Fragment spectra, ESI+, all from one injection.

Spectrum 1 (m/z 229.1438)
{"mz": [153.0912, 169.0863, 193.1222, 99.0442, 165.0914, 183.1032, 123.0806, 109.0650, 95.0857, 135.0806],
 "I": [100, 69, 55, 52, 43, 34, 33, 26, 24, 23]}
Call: Likely formula C12H20O4 ([M+H]+, ion C12H21O4+). tR 2.4 min.
Peaks:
- 193.1222 = C12H17O2+
- 169.0863 = C9H13O3+
- 165.0914 = C10H13O2+
- 153.0912 = C9H13O2+
- 135.0806 = C9H11O+
- 123.0806 = C8H11O+
- 109.0650 = C7H9O+
- 99.0442 = C5H7O2+
- 95.0857 = C7H11+

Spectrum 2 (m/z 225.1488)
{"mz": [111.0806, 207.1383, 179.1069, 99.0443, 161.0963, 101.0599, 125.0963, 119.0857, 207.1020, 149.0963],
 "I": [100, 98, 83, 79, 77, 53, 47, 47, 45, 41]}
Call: Likely formula C13H20O3 ([M+H]+, ion C13H21O3+). tR 2.7 min.
Peaks:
- 207.1383 = C13H19O2+
- 179.1069 = C11H15O2+
- 161.0963 = C11H13O+
- 149.0963 = C10H13O+
- 125.0963 = C8H13O+
- 119.0857 = C9H11+
- 111.0806 = C7H11O+
- 101.0599 = C5H9O2+
- 99.0443 = C5H7O2+

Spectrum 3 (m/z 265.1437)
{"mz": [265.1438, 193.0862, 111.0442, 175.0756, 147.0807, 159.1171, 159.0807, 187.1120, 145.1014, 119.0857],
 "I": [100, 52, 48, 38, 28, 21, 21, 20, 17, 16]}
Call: Ion formula C15H21O4+; adduct and structure open. tR 2.4 min.
Peaks:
- 265.1438 = C15H21O4+ (precursor)
- 193.0862 = C11H13O3+
- 187.1120 = C13H15O+
- 175.0756 = C11H11O2+
- 159.1171 = C12H15+
- 159.0807 = C11H11O+
- 147.0807 = C10H11O+
- 145.1014 = C11H13+
- 119.0857 = C9H11+
- 111.0442 = C6H7O2+

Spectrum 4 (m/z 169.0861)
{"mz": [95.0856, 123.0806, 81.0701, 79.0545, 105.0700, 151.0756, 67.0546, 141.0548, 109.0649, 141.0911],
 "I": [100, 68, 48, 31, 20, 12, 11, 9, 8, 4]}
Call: Ion formula C9H13O3+; adduct and structure open. tR 2.3 min.
Peaks:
- 151.0756 = C9H11O2+
- 141.0548 = C7H9O3+
- 123.0806 = C8H11O+
- 109.0649 = C7H9O+
- 105.0700 = C8H9+
- 95.0856 = C7H11+
- 81.0701 = C6H9+
- 79.0545 = C6H7+
- 67.0546 = C5H7+

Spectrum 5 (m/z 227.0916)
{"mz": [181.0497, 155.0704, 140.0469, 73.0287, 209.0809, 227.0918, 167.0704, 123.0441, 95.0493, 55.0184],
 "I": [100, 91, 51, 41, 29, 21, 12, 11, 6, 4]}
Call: Likely formula C11H14O5 ([M+H]+, ion C11H15O5+). tR 2.3 min.
Peaks:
- 227.0918 = C11H15O5+ (precursor)
- 209.0809 = C11H13O4+
- 181.0497 = C9H9O4+
- 167.0704 = C9H11O3+
- 155.0704 = C8H11O3+
- 140.0469 = C7H8O3+•
- 123.0441 = C7H7O2+
- 95.0493 = C6H7O+
- 73.0287 = C3H5O2+
- 55.0184 = C3H3O+
Ranked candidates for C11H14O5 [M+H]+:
- COc1cc(C(=O)CCO)cc(OC)c1O 44%
- COc1cc(C(=O)CCO)cc(CO)c1O 3%
- none of these 53%

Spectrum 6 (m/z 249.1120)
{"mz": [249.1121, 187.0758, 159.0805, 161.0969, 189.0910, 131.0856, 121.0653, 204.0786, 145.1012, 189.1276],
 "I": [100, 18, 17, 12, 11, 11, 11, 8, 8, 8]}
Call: Ion formula C14H17O4+; adduct and structure open. tR 2.3 min.
Peaks:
- 249.1121 = C14H17O4+ (precursor)
- 204.0786 = C12H12O3+•
- 189.0910 = C12H13O2+
- 187.0758 = C12H11O2+
- 161.0969 = C11H13O+
- 159.0805 = C11H11O+
- 145.1012 = C11H13+
- 131.0856 = C10H11+
- 121.0653 = C8H9O+

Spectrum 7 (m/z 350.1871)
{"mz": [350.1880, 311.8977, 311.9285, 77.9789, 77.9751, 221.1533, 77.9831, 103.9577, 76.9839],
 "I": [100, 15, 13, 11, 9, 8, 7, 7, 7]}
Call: Unassigned. tR 2.1 min.

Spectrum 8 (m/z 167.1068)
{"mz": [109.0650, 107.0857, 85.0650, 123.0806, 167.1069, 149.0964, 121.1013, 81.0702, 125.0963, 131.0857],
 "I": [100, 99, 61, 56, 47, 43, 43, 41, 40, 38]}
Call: Ion formula C10H15O2+; adduct and structure open. tR 2.7 min.
Peaks:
- 167.1069 = C10H15O2+ (precursor)
- 149.0964 = C10H13O+
- 131.0857 = C10H11+
- 125.0963 = C8H13O+
- 123.0806 = C8H11O+
- 121.1013 = C9H13+
- 109.0650 = C7H9O+
- 107.0857 = C8H11+
- 85.0650 = C5H9O+
- 81.0702 = C6H9+

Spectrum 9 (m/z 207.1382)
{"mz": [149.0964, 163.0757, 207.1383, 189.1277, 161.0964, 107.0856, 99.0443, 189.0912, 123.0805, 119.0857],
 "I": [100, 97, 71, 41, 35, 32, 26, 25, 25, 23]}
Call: Ion formula C13H19O2+; adduct and structure open. tR 2.6 min.
Peaks:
- 207.1383 = C13H19O2+ (precursor)
- 189.1277 = C13H17O+
- 163.0757 = C10H11O2+
- 161.0964 = C11H13O+
- 149.0964 = C10H13O+
- 123.0805 = C8H11O+
- 119.0857 = C9H11+
- 107.0856 = C8H11+
- 99.0443 = C5H7O2+
Ranked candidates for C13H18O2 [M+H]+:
- 3,5,5-trimethyl-4-[(E)-3-oxobut-1-enyl]cyclohex-3-en-1-one, CC(=O)C=CC1=C(C)CC(=O)CC1(C)C 10%
- 4-Oxo-b-ionone, CC(=O)C=CC1=C(C)C(=O)CCC1(C)C 5%
- none of these 85%

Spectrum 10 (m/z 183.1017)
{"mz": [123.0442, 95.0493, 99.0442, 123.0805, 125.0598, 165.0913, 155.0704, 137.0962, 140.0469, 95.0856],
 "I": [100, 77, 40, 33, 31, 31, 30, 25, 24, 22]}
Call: Ion formula C10H15O3+; adduct and structure open. tR 2.7 min.
Peaks:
- 165.0913 = C10H13O2+
- 155.0704 = C8H11O3+
- 140.0469 = C7H8O3+•
- 137.0962 = C9H13O+
- 125.0598 = C7H9O2+
- 123.0805 = C8H11O+
- 123.0442 = C7H7O2+
- 99.0442 = C5H7O2+
- 95.0856 = C7H11+
- 95.0493 = C6H7O+

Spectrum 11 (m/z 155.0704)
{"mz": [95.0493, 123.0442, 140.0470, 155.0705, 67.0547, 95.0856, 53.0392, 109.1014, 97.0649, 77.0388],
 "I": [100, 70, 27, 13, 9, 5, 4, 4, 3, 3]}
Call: Ion formula C8H11O3+; adduct and structure open. May be an in-source fragment. tR 2.5 min.
Peaks:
- 155.0705 = C8H11O3+ (precursor)
- 140.0470 = C7H8O3+•
- 123.0442 = C7H7O2+
- 95.0493 = C6H7O+
- 67.0547 = C5H7+
- 53.0392 = C4H5+

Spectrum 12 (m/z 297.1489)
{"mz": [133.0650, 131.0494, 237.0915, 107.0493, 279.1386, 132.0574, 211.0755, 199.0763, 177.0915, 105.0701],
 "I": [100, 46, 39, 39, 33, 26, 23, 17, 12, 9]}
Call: Ion formula C19H21O3+; adduct and structure open. tR 2.6 min.
Peaks:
- 279.1386 = C19H19O2+
- 237.0915 = C16H13O2+
- 211.0755 = C14H11O2+
- 199.0763 = C13H11O2+
- 177.0915 = C11H13O2+
- 133.0650 = C9H9O+
- 132.0574 = C9H8O+•
- 131.0494 = C9H7O+
- 107.0493 = C7H7O+
- 105.0701 = C8H9+

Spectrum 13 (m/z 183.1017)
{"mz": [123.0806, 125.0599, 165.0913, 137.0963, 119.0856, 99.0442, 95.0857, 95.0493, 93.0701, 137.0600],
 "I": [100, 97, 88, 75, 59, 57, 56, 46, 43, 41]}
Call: Ion formula C10H15O3+; adduct and structure open. tR 2.3 min.
Peaks:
- 165.0913 = C10H13O2+
- 137.0963 = C9H13O+
- 137.0600 = C8H9O2+
- 125.0599 = C7H9O2+
- 123.0806 = C8H11O+
- 119.0856 = C9H11+
- 99.0442 = C5H7O2+
- 95.0857 = C7H11+
- 95.0493 = C6H7O+
- 93.0701 = C7H9+

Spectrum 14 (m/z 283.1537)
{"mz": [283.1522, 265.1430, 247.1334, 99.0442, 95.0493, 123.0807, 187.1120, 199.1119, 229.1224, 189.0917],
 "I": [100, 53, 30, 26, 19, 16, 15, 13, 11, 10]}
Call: Unknown. tR 2.4 min.

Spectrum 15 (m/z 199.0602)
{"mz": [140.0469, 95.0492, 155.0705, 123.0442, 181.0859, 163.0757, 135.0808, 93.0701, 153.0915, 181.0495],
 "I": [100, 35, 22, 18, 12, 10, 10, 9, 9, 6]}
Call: Formula C9H10O5, ion [M+H]+. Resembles Syringic acid (COc1cc(C(=O)O)cc(OC)c1O) but not peak for peak; possibly an isomer. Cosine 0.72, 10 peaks. tR 2.2 min.
Peaks:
- 181.0495 = C9H9O4+
- 155.0705 = C8H11O3+
- 140.0469 = C7H8O3+•
- 123.0442 = C7H7O2+
- 95.0492 = C6H7O+

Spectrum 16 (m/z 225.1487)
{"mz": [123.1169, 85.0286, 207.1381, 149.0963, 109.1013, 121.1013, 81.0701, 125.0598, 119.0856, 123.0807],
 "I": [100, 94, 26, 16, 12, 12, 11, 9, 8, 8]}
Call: Ion formula C13H21O3+; adduct and structure open. tR 2.2 min.
Peaks:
- 207.1381 = C13H19O2+
- 149.0963 = C10H13O+
- 125.0598 = C7H9O2+
- 123.1169 = C9H15+
- 123.0807 = C8H11O+
- 121.1013 = C9H13+
- 119.0856 = C9H11+
- 109.1013 = C8H13+
- 85.0286 = C4H5O2+
- 81.0701 = C6H9+

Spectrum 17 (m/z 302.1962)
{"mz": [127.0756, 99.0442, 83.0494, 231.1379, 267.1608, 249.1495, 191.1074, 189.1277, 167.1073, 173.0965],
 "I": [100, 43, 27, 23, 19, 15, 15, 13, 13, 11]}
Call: Likely formula C15H24O5 ([M+NH4]+, ion C15H28NO5+). tR 2.7 min.
Peaks:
- 249.1495 = C15H21O3+
- 231.1379 = C15H19O2+
- 191.1074 = C12H15O2+
- 189.1277 = C13H17O+
- 173.0965 = C12H13O+
- 167.1073 = C10H15O2+
- 127.0756 = C7H11O2+
- 99.0442 = C5H7O2+
- 83.0494 = C5H7O+
Ranked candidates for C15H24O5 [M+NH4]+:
- 14-hydroxypentadecane-2,5,8,11-tetrone, CC(=O)CCC(=O)CCC(=O)CCC(=O)CCC(C)O 15%
- none of these 85%

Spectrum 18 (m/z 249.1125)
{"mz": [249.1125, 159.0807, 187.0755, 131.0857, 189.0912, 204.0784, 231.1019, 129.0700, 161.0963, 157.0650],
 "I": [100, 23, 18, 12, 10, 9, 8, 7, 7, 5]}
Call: Ion formula C14H17O4+; adduct and structure open. tR 2.6 min.
Peaks:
- 249.1125 = C14H17O4+ (precursor)
- 231.1019 = C14H15O3+
- 204.0784 = C12H12O3+•
- 189.0912 = C12H13O2+
- 187.0755 = C12H11O2+
- 161.0963 = C11H13O+
- 159.0807 = C11H11O+
- 157.0650 = C11H9O+
- 131.0857 = C10H11+
- 129.0700 = C10H9+

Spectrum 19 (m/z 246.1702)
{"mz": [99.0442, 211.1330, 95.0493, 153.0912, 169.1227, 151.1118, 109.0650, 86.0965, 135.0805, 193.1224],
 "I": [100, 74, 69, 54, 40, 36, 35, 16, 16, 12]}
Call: Ion formula C12H24NO4+; adduct and structure open. tR 2.2 min.
Peaks:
- 211.1330 = C12H19O3+
- 193.1224 = C12H17O2+
- 169.1227 = C10H17O2+
- 153.0912 = C9H13O2+
- 151.1118 = C10H15O+
- 135.0805 = C9H11O+
- 109.0650 = C7H9O+
- 99.0442 = C5H7O2+
- 95.0493 = C6H7O+

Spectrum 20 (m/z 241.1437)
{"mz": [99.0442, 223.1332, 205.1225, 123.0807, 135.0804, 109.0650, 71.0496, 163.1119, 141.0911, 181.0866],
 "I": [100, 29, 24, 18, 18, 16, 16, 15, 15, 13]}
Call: Ion formula C13H21O4+; adduct and structure open. tR 2.4 min.
Peaks:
- 223.1332 = C13H19O3+
- 205.1225 = C13H17O2+
- 181.0866 = C10H13O3+
- 163.1119 = C11H15O+
- 141.0911 = C8H13O2+
- 135.0804 = C9H11O+
- 123.0807 = C8H11O+
- 109.0650 = C7H9O+
- 99.0442 = C5H7O2+
- 71.0496 = C4H7O+

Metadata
Species: Homo sapiens
Mass spectrometer: Q Exactive
Study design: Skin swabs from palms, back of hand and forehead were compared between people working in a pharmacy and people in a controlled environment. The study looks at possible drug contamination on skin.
Sample: material: skin swab
Title: Pharm vs Control Skin study
MassIVE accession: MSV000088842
